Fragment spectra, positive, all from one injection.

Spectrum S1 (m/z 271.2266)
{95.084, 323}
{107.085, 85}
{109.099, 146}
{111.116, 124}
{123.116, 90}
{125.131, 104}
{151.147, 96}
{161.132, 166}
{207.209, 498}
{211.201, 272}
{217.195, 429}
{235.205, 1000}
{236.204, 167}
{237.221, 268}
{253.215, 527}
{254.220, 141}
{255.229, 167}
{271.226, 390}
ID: Composition C16H31O3+; not identified further. Confidence 1.00. Eluted at 6.2 min.
Fragment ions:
  271.226 precursor
  253.215 C16H29O2+
  235.205 C16H27O+
  217.195 C16H25+
  207.209 C15H27+
  151.147 C11H19+
  125.131 C9H17+
  123.116 C9H15+
  111.116 C8H15+
  107.085 C8H11+

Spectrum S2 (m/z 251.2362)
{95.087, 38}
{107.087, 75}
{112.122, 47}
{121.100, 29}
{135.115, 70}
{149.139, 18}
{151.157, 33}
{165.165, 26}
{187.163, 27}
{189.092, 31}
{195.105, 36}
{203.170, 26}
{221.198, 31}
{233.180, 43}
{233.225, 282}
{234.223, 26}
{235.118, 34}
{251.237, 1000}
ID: Composition C17H31O+; not identified further. Confidence 0.98. Eluted at 7.5 min.
Fragment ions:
  251.237 precursor
  233.225 C17H29+
  135.115 C10H15+
  121.100 C9H13+

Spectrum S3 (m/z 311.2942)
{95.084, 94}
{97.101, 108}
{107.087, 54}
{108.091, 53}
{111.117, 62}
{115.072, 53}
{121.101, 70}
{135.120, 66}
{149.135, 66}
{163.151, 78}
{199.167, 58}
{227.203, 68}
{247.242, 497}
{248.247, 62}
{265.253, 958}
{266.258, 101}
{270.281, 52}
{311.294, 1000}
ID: Ion C20H39O2+, likely [M+H]+ of C20H38O2; structure open. Likely class: Fatty Acyls. Confidence 0.93. Eluted at 8.8 min.
Fragment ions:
  311.294 precursor
  265.253 C18H33O+
  247.242 C18H31+
  199.167 C12H23O2+
  121.101 C9H13+
  111.117 C8H15+
  107.087 C8H11+
  97.101 C7H13+
  95.084 C7H11+

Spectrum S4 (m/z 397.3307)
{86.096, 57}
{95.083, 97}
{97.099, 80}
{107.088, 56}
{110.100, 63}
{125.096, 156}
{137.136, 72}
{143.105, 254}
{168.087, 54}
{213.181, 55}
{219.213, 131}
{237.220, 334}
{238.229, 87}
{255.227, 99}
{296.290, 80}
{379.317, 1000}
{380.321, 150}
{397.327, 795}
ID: Unknown. Eluted at 8.1 min.

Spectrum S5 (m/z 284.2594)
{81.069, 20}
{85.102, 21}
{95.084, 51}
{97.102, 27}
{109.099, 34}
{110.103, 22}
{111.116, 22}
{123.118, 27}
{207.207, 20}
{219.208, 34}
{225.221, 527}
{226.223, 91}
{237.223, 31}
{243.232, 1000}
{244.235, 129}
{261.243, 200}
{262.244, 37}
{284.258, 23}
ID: Composition C17H34NO2+; not identified further. Confidence 0.94. Eluted at 7.3 min.
Fragment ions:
  284.258 precursor
  243.232 C15H31O2+
  225.221 C15H29O+
  95.084 C7H11+

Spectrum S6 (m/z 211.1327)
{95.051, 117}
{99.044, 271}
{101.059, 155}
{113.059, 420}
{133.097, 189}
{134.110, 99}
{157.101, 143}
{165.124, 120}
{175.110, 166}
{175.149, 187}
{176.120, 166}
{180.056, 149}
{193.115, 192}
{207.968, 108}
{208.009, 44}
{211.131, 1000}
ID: Composition C12H19O3+; not identified further. Confidence 0.95. Eluted at 8.4 min.
Fragment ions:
  211.131 precursor
  175.110 C12H15O+
  157.101 C12H13+
  113.059 C6H9O2+
  101.059 C5H9O2+
  99.044 C5H7O2+

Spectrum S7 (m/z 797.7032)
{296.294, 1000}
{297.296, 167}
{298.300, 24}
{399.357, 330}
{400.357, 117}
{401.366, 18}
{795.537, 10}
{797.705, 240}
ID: Composition C46H93N4O6+; not identified further. Likely class: Carboxylic acids and derivatives. Confidence 0.93. Eluted at 5.9 min.
Fragment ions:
  797.705 precursor
  400.357 C27H46NO+
  399.357 C23H47N2O3+
  296.294 C19H38NO+
Structure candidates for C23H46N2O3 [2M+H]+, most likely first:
  pendecamaine, CCCCCCCCCCCCCCCC(=O)NCCC[N+](C)(C)CC(=O)[O-] 0.30
  other 0.70

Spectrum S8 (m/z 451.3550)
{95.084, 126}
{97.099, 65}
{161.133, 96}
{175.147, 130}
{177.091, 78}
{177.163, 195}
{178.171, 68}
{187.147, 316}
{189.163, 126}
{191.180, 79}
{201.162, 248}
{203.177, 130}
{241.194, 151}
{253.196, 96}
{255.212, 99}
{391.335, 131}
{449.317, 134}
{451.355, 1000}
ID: Composition C31H47O2+; not identified further. Likely class: Prenol lipids. Confidence 0.95. Eluted at 8.0 min.
Fragment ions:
  451.355 precursor
  391.335 C29H43+
  255.212 C19H27+
  253.196 C19H25+
  241.194 C18H25+
  201.162 C15H21+
  191.180 C14H23+
  189.163 C14H21+
  187.147 C14H19+
  177.163 C13H21+
  177.091 C11H13O2+
  175.147 C13H19+
  161.133 C12H17+
Structure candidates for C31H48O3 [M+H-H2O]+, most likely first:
  methyl betulonate, C=C(C)C1CCC2(C(=O)OC)CCC3(C)C(CCC4C5(C)CCC(=O)C(C)(C)C5CCC43C)C12 0.07
  COC(=O)C12CCC(C)(C)CC1C1=CCC3C4(C)CC=CC(C)(C)C4CCC3(C)C1(C)CC2O 0.03
  other 0.90

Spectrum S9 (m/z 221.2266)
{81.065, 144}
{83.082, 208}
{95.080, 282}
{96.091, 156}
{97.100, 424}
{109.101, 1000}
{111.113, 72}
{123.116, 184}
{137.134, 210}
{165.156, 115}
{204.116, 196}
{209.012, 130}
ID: Composition C16H29+; not identified further. Confidence 0.95. Eluted at 7.6 min.
Fragment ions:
  123.116 C9H15+
  109.101 C8H13+
  97.100 C7H13+

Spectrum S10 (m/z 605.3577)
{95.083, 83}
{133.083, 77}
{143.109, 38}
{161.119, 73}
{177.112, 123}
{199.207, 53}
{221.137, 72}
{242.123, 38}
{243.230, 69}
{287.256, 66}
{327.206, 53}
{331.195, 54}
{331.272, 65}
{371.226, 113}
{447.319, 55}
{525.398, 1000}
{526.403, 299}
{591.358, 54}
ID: Ion C27H57O12S+, likely [M+H]+ of C27H56O12S; structure open. Likely class: Organic sulfuric acids and derivatives. Confidence 0.91. Eluted at 5.5 min.
Fragment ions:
  525.398 C27H57O9+
  371.226 C16H35O9+
  331.195 C17H31O4S+
  287.256 C17H35O3+
  243.230 C15H31O2+
  199.207 C13H27O+
  177.112 C8H17O4+
Structure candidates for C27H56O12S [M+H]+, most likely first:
  CCCCCCCCCCCOCCOCCOCCOCCOCCOCCOCCOCCOS(=O)(=O)O (in silico) 0.22
  other 0.78

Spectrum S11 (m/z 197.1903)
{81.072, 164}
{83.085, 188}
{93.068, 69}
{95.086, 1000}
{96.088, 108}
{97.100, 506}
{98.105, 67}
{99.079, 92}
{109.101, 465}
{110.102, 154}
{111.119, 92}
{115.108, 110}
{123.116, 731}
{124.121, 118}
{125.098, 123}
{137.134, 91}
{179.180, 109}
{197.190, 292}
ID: Composition C13H25O+; not identified further. Confidence 0.92. Eluted at 6.5 min.
Fragment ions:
  197.190 precursor
  179.180 C13H23+
  123.116 C9H15+
  109.101 C8H13+
  99.079 C6H11O+
  97.100 C7H13+
  95.086 C7H11+
  83.085 C6H11+

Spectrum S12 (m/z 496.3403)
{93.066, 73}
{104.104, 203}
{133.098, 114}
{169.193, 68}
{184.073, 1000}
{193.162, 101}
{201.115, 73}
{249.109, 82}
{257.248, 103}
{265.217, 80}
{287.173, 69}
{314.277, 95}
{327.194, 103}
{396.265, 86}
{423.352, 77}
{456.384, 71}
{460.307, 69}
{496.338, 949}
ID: Composition C24H51NO7P+; not identified further. Likely class: Glycerophospholipids. Confidence 0.96. Eluted at 5.9 min.
Fragment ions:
  496.338 precursor
  396.265 C22H39NO3P+
  327.194 C14H32O6P+
  265.217 C17H29O2+
  257.248 C16H33O2+
  184.073 C5H15NO4P+

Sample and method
Organism: Homo sapiens
Acquired on: maXis
Preparation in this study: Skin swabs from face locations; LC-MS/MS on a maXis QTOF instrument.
Treatment: Colgate facial cleanser
Time: day 14, 24 hours after use
Material: facial skin swab
Title: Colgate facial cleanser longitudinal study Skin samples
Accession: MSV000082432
